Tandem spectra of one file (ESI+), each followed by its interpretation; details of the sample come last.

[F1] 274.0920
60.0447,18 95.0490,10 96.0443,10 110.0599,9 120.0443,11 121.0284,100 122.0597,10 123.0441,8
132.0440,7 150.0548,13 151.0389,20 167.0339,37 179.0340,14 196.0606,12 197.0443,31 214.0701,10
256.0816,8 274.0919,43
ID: Ion formula C11H16NO7+; adduct and structure open. Elutes at 5.7 min.

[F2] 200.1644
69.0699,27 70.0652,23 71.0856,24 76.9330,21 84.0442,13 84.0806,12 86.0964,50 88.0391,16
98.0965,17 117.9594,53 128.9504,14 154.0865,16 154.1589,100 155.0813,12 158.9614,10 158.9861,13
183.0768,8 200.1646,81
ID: Assigned ions: 154.1589 C10H20N+, 98.0965 C6H12N+, 86.0964 C5H12N+, 71.0856 C5H11+, 70.0652 C4H8N+, 69.0699 C5H9+. Ion formula C11H22NO2+; adduct and structure open. Likely class: Carboxylic acids and derivatives. Elutes at 5.8 min.

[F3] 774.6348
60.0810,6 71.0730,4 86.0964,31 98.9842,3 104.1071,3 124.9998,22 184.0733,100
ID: Peaks explained: 184.0733 C5H15NO4P+, 86.0964 C5H12N+. [M+H]+ of PC O-36:1, C44H88NO7P (rule-based lipid annotation). Only the total of carbons and double bonds is known. Elutes at 5.8 min.

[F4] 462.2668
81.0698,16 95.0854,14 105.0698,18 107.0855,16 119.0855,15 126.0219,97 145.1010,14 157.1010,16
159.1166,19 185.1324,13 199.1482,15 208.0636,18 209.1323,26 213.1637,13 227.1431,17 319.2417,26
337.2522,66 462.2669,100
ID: Assigned ions: 337.2522 C24H33O+, 319.2417 C24H31+, 126.0219 C2H8NO3S+. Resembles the [M+H-2H2O]+ spectrum of Taurocholic acid (CC(CCC(=O)NCCS(=O)(=O)O)C1CCC2C3C(O)CC4CC(O)CCC4(C)C3CC(O)C12C, m/z 480.2778); the precursor differs by -H2O. Ion formula C26H40NO4S+. Treat the relationship as a lead only. Elutes at 5.8 min.

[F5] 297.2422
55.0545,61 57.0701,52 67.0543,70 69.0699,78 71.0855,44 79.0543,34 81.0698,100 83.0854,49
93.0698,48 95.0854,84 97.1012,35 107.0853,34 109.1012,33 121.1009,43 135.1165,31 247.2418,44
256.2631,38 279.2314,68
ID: Main product ions: 95.0854 C7H11+, 81.0698 C6H9+. Lipid FA 18:2;O (C18H32O3, [M+H]+), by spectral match. Elutes at 5.8 min.

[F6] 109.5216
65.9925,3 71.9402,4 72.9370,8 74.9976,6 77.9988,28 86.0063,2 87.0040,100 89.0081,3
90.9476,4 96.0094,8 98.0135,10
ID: Not annotated. Elutes at 5.9 min.

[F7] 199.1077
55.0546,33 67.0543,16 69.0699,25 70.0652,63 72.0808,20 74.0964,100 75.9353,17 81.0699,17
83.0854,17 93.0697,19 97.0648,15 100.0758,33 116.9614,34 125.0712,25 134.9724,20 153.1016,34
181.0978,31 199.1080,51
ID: Main product ions: 181.0978 C9H13N2O2+, 153.1016 C8H13N2O+, 100.0758 C5H10NO+, 74.0964 C4H12N+, 70.0652 C4H8N+, 55.0546 C4H7+. Ion formula C9H15N2O3+; adduct and structure open. Elutes at 5.9 min.

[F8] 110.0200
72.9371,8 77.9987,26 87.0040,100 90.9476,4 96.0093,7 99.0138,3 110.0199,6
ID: Unknown. Elutes at 5.9 min.

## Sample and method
Source: Mus musculus
Instrument: Q Exactive
Material: cecum tissue
Treatment: uninfected control
Method: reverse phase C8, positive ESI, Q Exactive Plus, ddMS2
Time: 89 days post infection
Health: healthy
Project: Mice GIMap Large-Intestine Positive
Accession: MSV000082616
